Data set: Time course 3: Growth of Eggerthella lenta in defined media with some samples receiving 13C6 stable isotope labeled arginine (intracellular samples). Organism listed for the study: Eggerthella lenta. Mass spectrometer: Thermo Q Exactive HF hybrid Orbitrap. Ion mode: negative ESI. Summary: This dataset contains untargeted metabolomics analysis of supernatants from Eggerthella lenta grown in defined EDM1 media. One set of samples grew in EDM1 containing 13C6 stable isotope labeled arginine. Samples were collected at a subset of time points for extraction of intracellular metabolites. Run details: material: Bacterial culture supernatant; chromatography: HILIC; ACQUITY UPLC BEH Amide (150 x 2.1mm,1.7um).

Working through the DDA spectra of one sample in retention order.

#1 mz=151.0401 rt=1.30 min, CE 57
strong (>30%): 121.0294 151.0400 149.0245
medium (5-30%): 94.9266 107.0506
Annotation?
Ion C8H7O3-, likely [M-H]- of C8H8O3; structure open. Confidence 0.99.
Peaks: m/z 151.0400 precursor; m/z 121.0294 C7H5O2-; m/z 107.0506 C7H7O-
Chance of each structure for C8H8O3 [M-H]-: 23% 4-hydroxy-3-(hydroxymethyl)benzaldehyde, O=Cc1ccc(O)c(CO)c1; 77% something else

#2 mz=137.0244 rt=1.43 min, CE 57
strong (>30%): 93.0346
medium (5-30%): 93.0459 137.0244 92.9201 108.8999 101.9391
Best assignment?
Ion formula C7H5O3-; adduct and structure open. Confidence 0.99.
Peaks: m/z 137.0244 precursor; m/z 93.0346 C6H5O-

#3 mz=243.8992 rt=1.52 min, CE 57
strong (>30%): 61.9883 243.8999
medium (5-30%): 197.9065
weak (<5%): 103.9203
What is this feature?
No annotation.

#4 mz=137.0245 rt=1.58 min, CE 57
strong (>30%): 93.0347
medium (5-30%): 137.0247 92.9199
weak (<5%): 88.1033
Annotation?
Ion formula C7H5O3-; adduct and structure open. Confidence 1.00.
Peaks: m/z 137.0247 precursor; m/z 93.0347 C6H5O-

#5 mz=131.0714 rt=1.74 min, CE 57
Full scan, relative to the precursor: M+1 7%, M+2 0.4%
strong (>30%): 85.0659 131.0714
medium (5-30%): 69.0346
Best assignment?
Ion formula C6H11O3-; adduct and structure open. Confidence 1.00.
Peaks: m/z 131.0714 precursor; m/z 85.0659 C5H9O-; m/z 69.0346 C4H5O-

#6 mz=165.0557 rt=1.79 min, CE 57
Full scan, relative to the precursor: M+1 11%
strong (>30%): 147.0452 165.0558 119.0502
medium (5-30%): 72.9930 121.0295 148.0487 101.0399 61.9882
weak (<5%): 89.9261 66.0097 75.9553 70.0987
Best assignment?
Ion formula C9H9O3-; adduct and structure open. Confidence 1.00.
Peaks: m/z 165.0558 precursor; m/z 147.0452 C9H7O2-; m/z 121.0295 C7H5O2-; m/z 119.0502 C8H7O-; m/z 101.0399 C8H5-; m/z 72.9930 C2HO3-

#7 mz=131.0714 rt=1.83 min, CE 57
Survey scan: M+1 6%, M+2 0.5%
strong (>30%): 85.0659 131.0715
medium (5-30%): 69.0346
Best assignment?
Ion formula C6H11O3-; adduct and structure open. Confidence 1.00.
Peaks: m/z 131.0715 precursor; m/z 85.0659 C5H9O-; m/z 69.0346 C4H5O-

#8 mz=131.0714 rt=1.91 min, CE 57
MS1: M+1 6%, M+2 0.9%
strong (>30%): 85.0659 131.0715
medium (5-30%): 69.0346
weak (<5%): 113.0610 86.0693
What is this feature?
Ion formula C6H11O3-; adduct and structure open. Class: Fatty Acyls. Confidence 1.00.
Peaks: m/z 131.0715 precursor; m/z 85.0659 C5H9O-; m/z 69.0346 C4H5O-

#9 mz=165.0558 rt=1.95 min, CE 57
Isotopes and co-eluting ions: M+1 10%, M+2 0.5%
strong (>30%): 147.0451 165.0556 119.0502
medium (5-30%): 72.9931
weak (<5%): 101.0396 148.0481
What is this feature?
Ion formula C9H9O3-; adduct and structure open. Confidence 1.00.
Peaks: m/z 165.0556 precursor; m/z 147.0451 C9H7O2-; m/z 119.0502 C8H7O-; m/z 101.0396 C8H5-; m/z 72.9931 C2HO3-

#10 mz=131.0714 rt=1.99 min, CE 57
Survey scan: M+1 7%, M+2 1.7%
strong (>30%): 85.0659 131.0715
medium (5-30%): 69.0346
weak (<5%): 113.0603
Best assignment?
Ion formula C6H11O3-; adduct and structure open. Class: Fatty Acyls. Confidence 1.00.
Peaks: m/z 131.0715 precursor; m/z 85.0659 C5H9O-; m/z 69.0346 C4H5O-

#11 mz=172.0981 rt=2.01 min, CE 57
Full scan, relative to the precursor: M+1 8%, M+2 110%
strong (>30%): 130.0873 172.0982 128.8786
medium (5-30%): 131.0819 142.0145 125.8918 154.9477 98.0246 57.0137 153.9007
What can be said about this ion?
Ion C8H14NO3-, likely [M-H]- of C8H15NO3; structure open. Class: Carboxylic acids and derivatives. Confidence 0.99.
Peaks: m/z 172.0982 precursor; m/z 130.0873 C6H12NO2-; m/z 98.0246 C4H4NO2-
Chance of each structure for C8H15NO3 [M-H]-: 22% N-acetyl-l-leucine, CC(=O)NC(CC(C)C)C(=O)O; 7% N-Acetyl-allo-isoleucine, CCC(C)C(NC(C)=O)C(=O)O; 3% N-acetyl-d-norleucine, CCCCC(NC(C)=O)C(=O)O; 68% something else

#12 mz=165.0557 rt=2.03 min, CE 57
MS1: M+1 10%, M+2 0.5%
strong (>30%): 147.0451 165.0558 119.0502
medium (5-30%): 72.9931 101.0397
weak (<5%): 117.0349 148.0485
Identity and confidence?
Level 2: 3-phenyllactic acid | C9H10O3 | [M-H]- | O=C(O)C(O)Cc1ccccc1 Regioisomers cannot be ruled out by MS2. (Phenylpropanoic acids).
Peaks: m/z 165.0558 precursor; m/z 147.0451 C9H7O2-; m/z 119.0502 C8H7O-; m/z 117.0349 C8H5O-; m/z 101.0397 C8H5-; m/z 72.9931 C2HO3-

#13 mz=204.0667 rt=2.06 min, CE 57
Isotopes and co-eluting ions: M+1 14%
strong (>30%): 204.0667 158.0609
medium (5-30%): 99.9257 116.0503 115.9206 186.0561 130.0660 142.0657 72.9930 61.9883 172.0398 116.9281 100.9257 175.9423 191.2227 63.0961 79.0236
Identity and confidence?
Ion formula C11H10NO3-; adduct and structure open. Class: Indoles and derivatives. Confidence 1.00.
Peaks: m/z 204.0667 precursor; m/z 186.0561 C11H8NO2-; m/z 172.0398 C10H6NO2-; m/z 158.0609 C10H8NO-; m/z 142.0657 C10H8N-; m/z 130.0660 C9H8N-; m/z 116.0503 C8H6N-; m/z 72.9930 C2HO3-

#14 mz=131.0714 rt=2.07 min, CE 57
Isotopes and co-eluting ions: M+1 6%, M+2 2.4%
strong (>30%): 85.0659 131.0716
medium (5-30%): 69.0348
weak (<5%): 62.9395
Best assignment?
Ion formula C6H11O3-; adduct and structure open. Confidence 1.00.
Peaks: m/z 131.0716 precursor; m/z 85.0659 C5H9O-; m/z 69.0348 C4H5O-

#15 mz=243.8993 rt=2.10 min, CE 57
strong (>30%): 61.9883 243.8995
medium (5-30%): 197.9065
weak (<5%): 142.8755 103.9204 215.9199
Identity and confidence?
Unassigned.

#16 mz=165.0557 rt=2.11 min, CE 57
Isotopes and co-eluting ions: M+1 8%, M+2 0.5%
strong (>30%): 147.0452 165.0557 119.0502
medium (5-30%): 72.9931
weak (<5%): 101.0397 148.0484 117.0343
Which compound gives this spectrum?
C9H10O3, seen as [M-H]-. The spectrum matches 3-phenyllactic acid, c1ccc(CC(O)C(=O)O)cc1 (MSI level 2). Compound class: Phenylpropanoids and polyketides / Phenylpropanoic acids.
Peaks: m/z 165.0557 precursor; m/z 147.0452 C9H7O2-; m/z 119.0502 C8H7O-; m/z 72.9931 C2HO3-

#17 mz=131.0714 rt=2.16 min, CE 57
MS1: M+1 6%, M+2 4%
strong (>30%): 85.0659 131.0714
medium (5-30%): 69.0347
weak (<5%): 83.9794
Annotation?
Ion formula C6H11O3-; adduct and structure open. Class: Fatty Acyls. Confidence 1.00.
Peaks: m/z 131.0714 precursor; m/z 85.0659 C5H9O-; m/z 69.0347 C4H5O-

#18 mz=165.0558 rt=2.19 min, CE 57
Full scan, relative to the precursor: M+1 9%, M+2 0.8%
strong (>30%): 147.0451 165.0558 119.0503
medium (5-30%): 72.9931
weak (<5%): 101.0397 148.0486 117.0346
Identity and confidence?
Ion formula C9H9O3-; adduct and structure open. Confidence 1.00.
Peaks: m/z 165.0558 precursor; m/z 147.0451 C9H7O2-; m/z 119.0503 C8H7O-; m/z 101.0397 C8H5-; m/z 72.9931 C2HO3-

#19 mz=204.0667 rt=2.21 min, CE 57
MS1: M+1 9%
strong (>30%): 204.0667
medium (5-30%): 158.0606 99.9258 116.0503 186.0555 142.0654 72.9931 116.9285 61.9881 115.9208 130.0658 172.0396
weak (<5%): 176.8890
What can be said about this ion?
Ion formula C11H10NO3-; adduct and structure open. Class: Indoles and derivatives. Confidence 1.00.
Peaks: m/z 204.0667 precursor; m/z 186.0555 C11H8NO2-; m/z 172.0396 C10H6NO2-; m/z 158.0606 C10H8NO-; m/z 142.0654 C10H8N-; m/z 130.0658 C9H8N-; m/z 116.0503 C8H6N-; m/z 72.9931 C2HO3-

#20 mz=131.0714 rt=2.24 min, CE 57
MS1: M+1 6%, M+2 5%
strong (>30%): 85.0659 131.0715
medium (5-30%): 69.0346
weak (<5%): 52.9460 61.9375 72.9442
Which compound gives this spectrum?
Ion formula C6H11O3-; adduct and structure open. Class: Fatty Acyls. Confidence 1.00.
Peaks: m/z 131.0715 precursor; m/z 85.0659 C5H9O-; m/z 69.0346 C4H5O-

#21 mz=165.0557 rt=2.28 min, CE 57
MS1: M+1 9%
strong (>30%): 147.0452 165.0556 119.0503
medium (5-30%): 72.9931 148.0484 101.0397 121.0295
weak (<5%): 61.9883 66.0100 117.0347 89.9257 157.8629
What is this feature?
Ion formula C9H9O3-; adduct and structure open. Confidence 1.00.
Peaks: m/z 165.0556 precursor; m/z 147.0452 C9H7O2-; m/z 121.0295 C7H5O2-; m/z 119.0503 C8H7O-; m/z 117.0347 C8H5O-; m/z 101.0397 C8H5-; m/z 72.9931 C2HO3-

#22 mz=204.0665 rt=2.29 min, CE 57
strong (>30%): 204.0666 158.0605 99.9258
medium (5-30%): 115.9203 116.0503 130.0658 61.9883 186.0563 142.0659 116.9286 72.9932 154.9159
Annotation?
Ion formula C11H10NO3-; adduct and structure open. Class: Indoles and derivatives. Confidence 1.00.
Peaks: m/z 204.0666 precursor; m/z 186.0563 C11H8NO2-; m/z 158.0605 C10H8NO-; m/z 142.0659 C10H8N-; m/z 130.0658 C9H8N-; m/z 116.0503 C8H6N-; m/z 72.9932 C2HO3-

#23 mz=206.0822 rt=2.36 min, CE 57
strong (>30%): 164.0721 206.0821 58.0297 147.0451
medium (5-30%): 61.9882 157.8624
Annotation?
Ion formula C11H12NO3-; adduct and structure open. Class: Carboxylic acids and derivatives. Confidence 0.99.
Peaks: m/z 206.0821 precursor; m/z 164.0721 C9H10NO2-; m/z 147.0451 C9H7O2-; m/z 58.0297 C2H4NO-

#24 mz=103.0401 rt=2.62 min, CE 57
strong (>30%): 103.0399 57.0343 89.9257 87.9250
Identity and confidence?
Ion formula C4H7O3-; adduct and structure open. Confidence 1.00.
Peaks: m/z 103.0399 precursor; m/z 57.0343 C3H5O-

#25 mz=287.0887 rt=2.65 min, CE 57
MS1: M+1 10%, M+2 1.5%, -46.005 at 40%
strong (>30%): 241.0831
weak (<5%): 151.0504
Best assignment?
Ion formula C11H15N2O7-; adduct and structure open. Confidence 1.00.
Peaks: m/z 241.0831 C10H13N2O5-

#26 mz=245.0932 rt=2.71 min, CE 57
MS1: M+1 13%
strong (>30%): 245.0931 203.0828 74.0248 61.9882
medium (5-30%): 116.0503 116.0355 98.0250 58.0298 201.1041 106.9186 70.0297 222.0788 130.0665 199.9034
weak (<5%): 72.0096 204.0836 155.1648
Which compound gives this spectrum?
Level 3: C13H14N2O3 | [M-H]- | N-Acetyltryptophan or isomer | CC(=O)NC(Cc1c[nH]c2ccccc12)C(=O)O. Class: Carboxylic acids and derivatives.
Peaks: m/z 245.0931 precursor; m/z 203.0828 C11H11N2O2-; m/z 201.1041 C12H13N2O-; m/z 130.0665 C9H8N-; m/z 116.0503 C8H6N-; m/z 116.0355 C4H6NO3-; m/z 98.0250 C4H4NO2-; m/z 74.0248 C2H4NO2-; m/z 72.0096 C2H2NO2-; m/z 70.0297 C3H4NO-; m/z 58.0298 C2H4NO-

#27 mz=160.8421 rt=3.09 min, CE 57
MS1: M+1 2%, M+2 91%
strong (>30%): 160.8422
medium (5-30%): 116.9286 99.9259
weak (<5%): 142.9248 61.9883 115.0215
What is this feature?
No confident match or formula.

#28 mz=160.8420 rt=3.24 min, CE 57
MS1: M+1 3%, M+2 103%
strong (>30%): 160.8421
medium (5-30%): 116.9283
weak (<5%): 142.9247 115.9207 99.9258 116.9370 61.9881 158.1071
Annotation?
Not annotated.

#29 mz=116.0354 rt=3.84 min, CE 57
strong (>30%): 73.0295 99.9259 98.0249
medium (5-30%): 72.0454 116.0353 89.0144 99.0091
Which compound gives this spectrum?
Ion formula C4H6NO3-; adduct and structure open. Confidence 1.00.
Peaks: m/z 116.0353 precursor; m/z 99.0091 C4H3O3-; m/z 98.0249 C4H4NO2-; m/z 73.0295 C3H5O2-; m/z 72.0454 C3H6NO-
